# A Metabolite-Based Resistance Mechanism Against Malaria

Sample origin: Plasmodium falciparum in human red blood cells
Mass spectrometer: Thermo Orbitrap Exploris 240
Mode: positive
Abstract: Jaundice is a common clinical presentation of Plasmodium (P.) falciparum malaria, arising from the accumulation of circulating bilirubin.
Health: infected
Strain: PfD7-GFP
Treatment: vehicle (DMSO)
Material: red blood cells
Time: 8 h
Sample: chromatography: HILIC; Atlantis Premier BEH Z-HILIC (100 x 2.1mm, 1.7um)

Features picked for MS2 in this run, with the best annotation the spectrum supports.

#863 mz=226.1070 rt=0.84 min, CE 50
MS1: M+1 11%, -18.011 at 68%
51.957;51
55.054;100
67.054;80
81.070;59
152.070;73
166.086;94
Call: The ion is C11H16NO4+.
Peak formulas, by exact mass: 55.054 C4H7+ loss of C7H9NO4 | 67.054 C5H7+ loss of C6H9NO4 | 81.070 C6H9+ loss of C5H7NO4 | 152.070 C8H10NO2+ loss of C3H6O2 | 166.086 C9H12NO2+ loss of C2H4O2

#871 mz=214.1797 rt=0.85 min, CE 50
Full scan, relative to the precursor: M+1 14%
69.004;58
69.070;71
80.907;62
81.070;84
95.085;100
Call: The ion is C12H24NO2+.
Peak formulas, by exact mass: 69.070 C5H9+ loss of C7H15NO2 | 81.070 C6H9+ loss of C6H15NO2 | 95.085 C7H11+ loss of C5H13NO2

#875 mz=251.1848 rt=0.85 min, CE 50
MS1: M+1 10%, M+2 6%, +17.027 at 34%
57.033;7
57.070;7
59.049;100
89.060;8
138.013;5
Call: Likely formula C12H26O5 ([M+H]+, ion C12H27O5+).
Peak formulas, by exact mass: 57.033 C3H5O+ loss of C9H22O4 | 57.070 C4H9+ loss of C8H18O5 | 59.049 C3H7O+ loss of C9H20O4 | 89.060 C4H9O2+ loss of C8H18O3
Candidates for C12H26O5 [M+H]+, with the chance of each: Tetrapropylene glycol, CC(O)COC(C)COC(C)COC(C)CO 47% | CC(O)COC(C)COCC(C)OCC(C)O 6% | none of these 47%

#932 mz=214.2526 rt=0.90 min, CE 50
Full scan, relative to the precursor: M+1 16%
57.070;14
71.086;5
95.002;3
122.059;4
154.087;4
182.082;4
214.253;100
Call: The ion is C14H32N+. Likely class: Organonitrogen compounds.
Peak formulas, by exact mass: 57.070 C4H9+ loss of C10H23N | 71.086 C5H11+ loss of C9H21N | 214.253 C14H32N+ precursor

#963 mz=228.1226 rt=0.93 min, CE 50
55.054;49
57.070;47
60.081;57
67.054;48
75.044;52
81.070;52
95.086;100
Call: The ion is C11H18NO4+.
Peak formulas, by exact mass: 55.054 C4H7+ loss of C7H11NO4 | 57.070 C4H9+ loss of C7H9NO4 | 67.054 C5H7+ loss of C6H11NO4 | 75.044 C3H7O2+ loss of C8H11NO2 | 81.070 C6H9+ loss of C5H9NO4 | 95.086 C7H11+ loss of C4H7NO4

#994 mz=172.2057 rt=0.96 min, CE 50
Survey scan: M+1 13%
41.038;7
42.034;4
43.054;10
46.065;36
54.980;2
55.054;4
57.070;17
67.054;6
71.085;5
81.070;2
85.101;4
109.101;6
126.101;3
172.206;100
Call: Likely formula C11H25N ([M+H]+, ion C11H26N+). Likely class: Organonitrogen compounds.
Peak formulas, by exact mass: 41.038 C3H5+ loss of C8H21N | 43.054 C3H7+ loss of C8H19N | 46.065 C2H8N+ loss of C9H18 | 55.054 C4H7+ loss of C7H19N | 57.070 C4H9+ loss of C7H17N | 71.085 C5H11+ loss of C6H15N | 85.101 C6H13+ loss of C5H13N | 172.206 C11H26N+ precursor
Candidates for C11H25N [M+H]+, with the chance of each: N,N-dimethylnonan-1-amine, CCCCCCCCCN(C)C 46% | none of these 54%

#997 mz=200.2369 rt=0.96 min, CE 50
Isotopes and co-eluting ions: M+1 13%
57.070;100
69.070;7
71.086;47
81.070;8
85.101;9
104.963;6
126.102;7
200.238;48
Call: The ion is C13H30N+. Likely class: Organonitrogen compounds.
Peak formulas, by exact mass: 57.070 C4H9+ loss of C9H21N | 69.070 C5H9+ loss of C8H21N | 71.086 C5H11+ loss of C8H19N | 85.101 C6H13+ loss of C7H17N | 200.238 C13H30N+ precursor

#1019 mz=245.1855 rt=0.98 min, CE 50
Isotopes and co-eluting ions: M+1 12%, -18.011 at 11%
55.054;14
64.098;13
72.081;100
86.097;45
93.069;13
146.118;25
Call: Likely formula C12H24N2O3 ([M+H]+, ion C12H25N2O3+). Likely class: Carboxylic acids and derivatives.
Peak formulas, by exact mass: 55.054 C4H7+ loss of C8H18N2O3 | 72.081 C4H10N+ loss of C8H15NO3 | 86.097 C5H12N+ loss of C7H13NO3 | 146.118 C7H16NO2+ loss of C5H9NO

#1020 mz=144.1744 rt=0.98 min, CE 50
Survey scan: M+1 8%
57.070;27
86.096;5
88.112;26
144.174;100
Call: The ion is C9H22N+. Likely class: Organonitrogen compounds.
Peak formulas, by exact mass: 57.070 C4H9+ loss of C5H13N | 86.096 C5H12N+ loss of C4H10 | 88.112 C5H14N+ loss of C4H8 | 144.174 C9H22N+ precursor
Candidates for C9H21N [M+H]+, with the chance of each: N-butyl-N-methylbutan-1-amine, CCCCN(C)CCCC 15% | none of these 85%

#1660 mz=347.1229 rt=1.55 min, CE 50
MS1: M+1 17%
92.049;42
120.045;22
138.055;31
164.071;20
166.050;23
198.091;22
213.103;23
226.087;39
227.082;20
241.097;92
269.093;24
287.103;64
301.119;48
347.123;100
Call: Likely formula C17H18N2O6 ([M+H]+, ion C17H19N2O6+).
Peak formulas, by exact mass: 92.049 C6H6N+ | 120.045 C7H6NO+ | 138.055 C7H8NO2+ | 164.071 C9H10NO2+ loss of C8H9NO4 | 166.050 C8H8NO3+ loss of C9H11NO3 | 198.091 C13H12NO+ loss of C4H7NO5 | 213.103 C13H13N2O+ loss of C4H6O5 | 227.082 C13H11N2O2+ loss of C4H8O4 | 241.097 C14H13N2O2+ loss of C3H6O4 | 269.093 C15H13N2O3+ loss of C2H6O3 | 287.103 C15H15N2O4+ loss of C2H4O2 | 301.119 C16H17N2O4+ loss of CH2O2 | 347.123 C17H19N2O6+ precursor

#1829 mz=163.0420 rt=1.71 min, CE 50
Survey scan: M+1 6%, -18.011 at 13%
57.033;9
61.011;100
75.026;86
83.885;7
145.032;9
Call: The ion is C6H11O3S+.
Peak formulas, by exact mass: 57.033 C3H5O+ loss of C3H6O2S | 61.011 C2H5S+ loss of C4H6O3 | 75.026 C3H7S+ loss of C3H4O3 | 145.032 C6H9O2S+ loss of H2O
Candidates for C6H10O3S [M+H]+, with the chance of each: CSC(=O)C(C)OC(C)=O 10% | none of these 90%

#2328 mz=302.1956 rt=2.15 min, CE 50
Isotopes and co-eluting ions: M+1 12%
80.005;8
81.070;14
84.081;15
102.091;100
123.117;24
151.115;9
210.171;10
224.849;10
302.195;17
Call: Likely formula C15H27NO5 ([M+H]+, ion C15H28NO5+).
Peak formulas, by exact mass: 81.070 C6H9+ | 84.081 C5H10N+ | 102.091 C5H12NO+ | 123.117 C9H15+ loss of C6H13NO5 | 302.195 C15H28NO5+ precursor
Candidates for C15H27NO5 [M+H]+, with the chance of each: CC1(C)CC(OC(=O)CCC(=O)O)CC(C)(C)N1CCO 51% | none of these 49%

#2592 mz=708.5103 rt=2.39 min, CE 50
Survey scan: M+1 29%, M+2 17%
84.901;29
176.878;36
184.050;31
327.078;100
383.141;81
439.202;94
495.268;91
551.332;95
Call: No confident match or formula.

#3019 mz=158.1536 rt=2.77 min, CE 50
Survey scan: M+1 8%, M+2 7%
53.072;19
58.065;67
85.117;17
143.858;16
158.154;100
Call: The ion is C9H20NO+.
Peak formulas, by exact mass: 58.065 C3H8N+ loss of C6H12O | 158.154 C9H20NO+ precursor
Candidates for C9H19NO [M+H]+, with the chance of each: 2,2,6,6-Tetramethyl-4-piperidinol, CC1(C)CC(O)CC(C)(C)N1 28% | none of these 72%

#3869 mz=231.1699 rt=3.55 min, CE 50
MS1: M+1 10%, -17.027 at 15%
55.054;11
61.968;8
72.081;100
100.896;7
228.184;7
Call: Likely formula C11H22N2O3 ([M+H]+, ion C11H23N2O3+). Likely class: Carboxylic acids and derivatives.
Peak formulas, by exact mass: 55.054 C4H7+ loss of C7H16N2O3 | 72.081 C4H10N+ loss of C7H13NO3
Candidates for C11H22N2O3 [M+H]+, with the chance of each: ValylIsoleucine, CCC(C)C(NC(=O)C(N)C(C)C)C(=O)O 29% | Valylleucine, CC(C)CC(NC(=O)C(N)C(C)C)C(=O)O 12% | none of these 59%

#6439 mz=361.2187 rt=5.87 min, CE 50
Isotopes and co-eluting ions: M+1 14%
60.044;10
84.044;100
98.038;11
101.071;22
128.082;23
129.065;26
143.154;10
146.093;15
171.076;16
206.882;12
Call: C14H29N6O5+ fits the precursor and fragments; [M+H]+ of C14H28N6O5. Structure not assigned.
Peak formulas, by exact mass: 60.044 C2H6NO+ | 84.044 C4H6NO+ | 101.071 C4H9N2O+ | 128.082 C5H10N3O+ | 129.065 C5H9N2O2+ | 143.154 C8H19N2+ | 146.093 C5H12N3O2+ | 171.076 C7H11N2O3+ loss of C7H18N4O2

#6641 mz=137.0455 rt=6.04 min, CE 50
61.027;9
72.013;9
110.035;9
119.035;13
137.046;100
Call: Likely formula C5H4N4O ([M+H]+, ion C5H5N4O+).
Peak formulas, by exact mass: 110.035 C4H4N3O+ loss of HCN | 119.035 C5H3N4+ loss of H2O | 137.046 C5H5N4O+ precursor
Candidates for C5H4N4O [M+H]+, with the chance of each: Allopurinol, Oc1ncnc2n[nH]cc12 48% | Hypoxanthine, Oc1ncnc2nc[nH]c12 25% | 9-hydroxypurine, On1cnc2cncnc21 5% | none of these 22%

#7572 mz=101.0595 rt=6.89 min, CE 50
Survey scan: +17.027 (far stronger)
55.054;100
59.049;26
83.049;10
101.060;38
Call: Likely formula C5H8O2 ([M+H]+, ion C5H9O2+). Likely class: Lactones.
Peak formulas, by exact mass: 55.054 C4H7+ loss of CH2O2 | 59.049 C3H7O+ loss of C2H2O | 83.049 C5H7O+ loss of H2O | 101.060 C5H9O2+ precursor
Candidates for C5H8O2 [M+H]+, with the chance of each: 5-valerolactone, O=C1CCCCO1 47% | pent-2-enoic acid, CCC=CC(=O)O 9% | 4-ethyloxetan-2-one, CCC1CC(=O)O1 5% | none of these 39%

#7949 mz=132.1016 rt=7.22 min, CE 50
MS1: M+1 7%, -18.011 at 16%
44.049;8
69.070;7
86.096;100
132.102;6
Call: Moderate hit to Leucine, CC(C)CC(N)C(=O)O; C6H13NO2 as [M+H]+. The formula is firmer than the structure. The spectrum does not separate it from Norleucine (CCCCC(N)C(=O)O). Compound class: Carboxylic acids and derivatives.
Peak formulas, by exact mass: 44.049 C2H6N+ loss of C4H8O2 | 69.070 C5H9+ loss of CH5NO2 | 86.096 C5H12N+ loss of CH2O2 | 132.102 C6H14NO2+ precursor

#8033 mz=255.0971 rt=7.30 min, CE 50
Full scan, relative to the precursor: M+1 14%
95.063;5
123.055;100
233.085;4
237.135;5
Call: The ion is C11H15N2O5+.
Peak formulas, by exact mass: 123.055 C6H7N2O+ loss of C5H8O4

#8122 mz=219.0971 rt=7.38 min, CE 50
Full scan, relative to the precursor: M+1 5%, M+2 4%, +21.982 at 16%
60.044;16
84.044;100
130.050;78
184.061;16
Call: The ion is C8H15N2O5+. Likely class: Carboxylic acids and derivatives.
Peak formulas, by exact mass: 60.044 C2H6NO+ loss of C6H9NO4 | 84.044 C4H6NO+ loss of C4H9NO4 | 130.050 C5H8NO3+ loss of C3H7NO2
Candidates for C8H14N2O5 [M+H]+, with the chance of each: Alanine glutamate, CC(N)C(=O)NC(CCC(=O)O)C(=O)O 15% | CC(NC(=O)CCC(N)C(=O)O)C(=O)O 6% | none of these 79%

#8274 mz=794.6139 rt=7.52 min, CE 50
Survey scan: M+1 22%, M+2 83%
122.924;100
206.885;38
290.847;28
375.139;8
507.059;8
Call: Unassigned.

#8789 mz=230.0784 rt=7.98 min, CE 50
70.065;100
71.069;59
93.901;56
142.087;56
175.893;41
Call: The ion is C8H17KNO4+. Another ion of the same compound would help confirm this.
Peak formulas, by exact mass: 70.065 C4H8N+ loss of C4H9KO4 | 142.087 C7H12NO2+ loss of CH5KO2

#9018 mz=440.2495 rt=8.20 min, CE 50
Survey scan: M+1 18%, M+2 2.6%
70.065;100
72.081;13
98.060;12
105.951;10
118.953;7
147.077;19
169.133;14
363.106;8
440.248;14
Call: Likely formula C20H33N5O6 ([M+H]+, ion C20H34N5O6+). Likely class: Polypeptides.
Peak formulas, by exact mass: 70.065 C4H8N+ | 72.081 C4H10N+ | 98.060 C5H8NO+ | 147.077 C5H11N2O3+ | 169.133 C9H17N2O+ | 440.248 C20H34N5O6+ precursor
Candidates for C20H33N5O6 [M+H]+, with the chance of each: CC(C)C(N)C(=O)N1CCCC1C(=O)N1CCCC1C(=O)NC(CCC(N)=O)C(=O)O (in silico) 8% | CC(C)C(NC(=O)C1CCCN1C(=O)C1CCCN1)C(=O)NC(CCC(N)=O)C(=O)O (in silico) 6% | none of these 86%

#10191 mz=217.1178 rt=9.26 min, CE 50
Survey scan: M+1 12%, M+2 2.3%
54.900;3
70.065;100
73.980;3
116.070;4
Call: The ion is C9H17N2O4+. Likely class: Carboxylic acids and derivatives.
Peak formulas, by exact mass: 70.065 C4H8N+ loss of C5H9NO4

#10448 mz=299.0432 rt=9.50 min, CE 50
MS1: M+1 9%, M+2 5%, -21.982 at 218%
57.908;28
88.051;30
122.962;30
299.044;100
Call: The ion is C8H17KN2NaO4S+. Another ion of the same compound would help confirm this.

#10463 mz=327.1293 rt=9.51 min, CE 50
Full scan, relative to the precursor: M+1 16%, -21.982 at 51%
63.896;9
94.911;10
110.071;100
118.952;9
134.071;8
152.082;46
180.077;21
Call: Likely formula C13H18N4O6 ([M+H]+, ion C13H19N4O6+). Likely class: Carboxylic acids and derivatives.
Peak formulas, by exact mass: 110.071 C5H8N3+ | 134.071 C7H8N3+ loss of C6H11NO6 | 152.082 C7H10N3O+ loss of C6H9NO5 | 180.077 C8H10N3O2+ loss of C5H9NO4
Candidates for C13H18N4O6 [M+H]+, with the chance of each: CC(=O)NC(Cc1cnc[nH]1)C(=O)NC(CCC(=O)O)C(=O)O (in silico) 14% | none of these 86%

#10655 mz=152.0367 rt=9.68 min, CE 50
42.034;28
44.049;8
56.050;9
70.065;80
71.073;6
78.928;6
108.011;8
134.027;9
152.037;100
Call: The ion is C4H10NO3S+. May be an in-source fragment.
Peak formulas, by exact mass: 42.034 C2H4N+ loss of C2H6O3S | 44.049 C2H6N+ loss of C2H4O3S | 56.050 C3H6N+ loss of CH4O3S | 70.065 C4H8N+ loss of H2O3S | 108.011 C2H6NO2S+ loss of C2H4O | 134.027 C4H8NO2S+ loss of H2O | 152.037 C4H10NO3S+ precursor

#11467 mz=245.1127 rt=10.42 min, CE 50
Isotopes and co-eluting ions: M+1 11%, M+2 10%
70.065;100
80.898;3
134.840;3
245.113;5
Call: The ion is C10H17N2O5+. Likely class: Carboxylic acids and derivatives.
Peak formulas, by exact mass: 70.065 C4H8N+ loss of C6H9NO5 | 245.113 C10H17N2O5+ precursor
Candidates for C10H16N2O5 [M+H]+, with the chance of each: Prolylglutamic acid, O=C(O)CCC(NC(=O)C1CCCN1)C(=O)O 37% | none of these 63%

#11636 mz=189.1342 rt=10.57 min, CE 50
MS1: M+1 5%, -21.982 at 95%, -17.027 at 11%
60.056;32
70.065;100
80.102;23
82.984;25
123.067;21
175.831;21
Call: The ion is C7H17N4O2+.
Peak formulas, by exact mass: 70.065 C4H8N+ loss of C3H9N3O2 | 123.067 C5H7N4+ loss of C2H10O2
Candidates for C7H16N4O2 [M+H]+, with the chance of each: Arginine methyl ester, COC(=O)C(N)CCCN=C(N)N 4% | Targinine, CNC(=N)NCCCC(N)C(=O)O 3% | CC(=O)NC(CCCO)NC(=N)N (in silico) 3% | none of these 90%

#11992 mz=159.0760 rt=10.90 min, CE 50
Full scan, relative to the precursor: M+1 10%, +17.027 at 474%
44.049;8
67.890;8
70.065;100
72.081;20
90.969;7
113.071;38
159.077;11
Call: The ion is C6H11N2O3+.
Peak formulas, by exact mass: 44.049 C2H6N+ loss of C4H5NO3 | 70.065 C4H8N+ loss of C2H3NO3 | 72.081 C4H10N+ loss of C2HNO3 | 113.071 C5H9N2O+ loss of CH2O2 | 159.077 C6H11N2O3+ precursor

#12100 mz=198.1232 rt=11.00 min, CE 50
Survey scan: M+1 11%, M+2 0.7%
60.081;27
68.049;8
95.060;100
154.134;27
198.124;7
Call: The ion is C9H16N3O2+. Likely class: Carboxylic acids and derivatives.
Peak formulas, by exact mass: 60.081 C3H10N+ loss of C6H6N2O2 | 68.049 C4H6N+ loss of C5H10N2O2 | 95.060 C5H7N2+ loss of C4H9NO2 | 154.134 C8H16N3+ loss of CO2 | 198.124 C9H16N3O2+ precursor

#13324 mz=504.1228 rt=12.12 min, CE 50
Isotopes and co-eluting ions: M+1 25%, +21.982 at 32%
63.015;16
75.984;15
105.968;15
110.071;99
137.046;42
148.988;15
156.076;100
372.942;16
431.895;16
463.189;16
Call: Formula only (level 4): C24H21F2N5O3, [M+K]+.
Peak formulas, by exact mass: 105.968 C3HKNO+ | 110.071 C5H8N3+ | 156.076 C6H10N3O2+
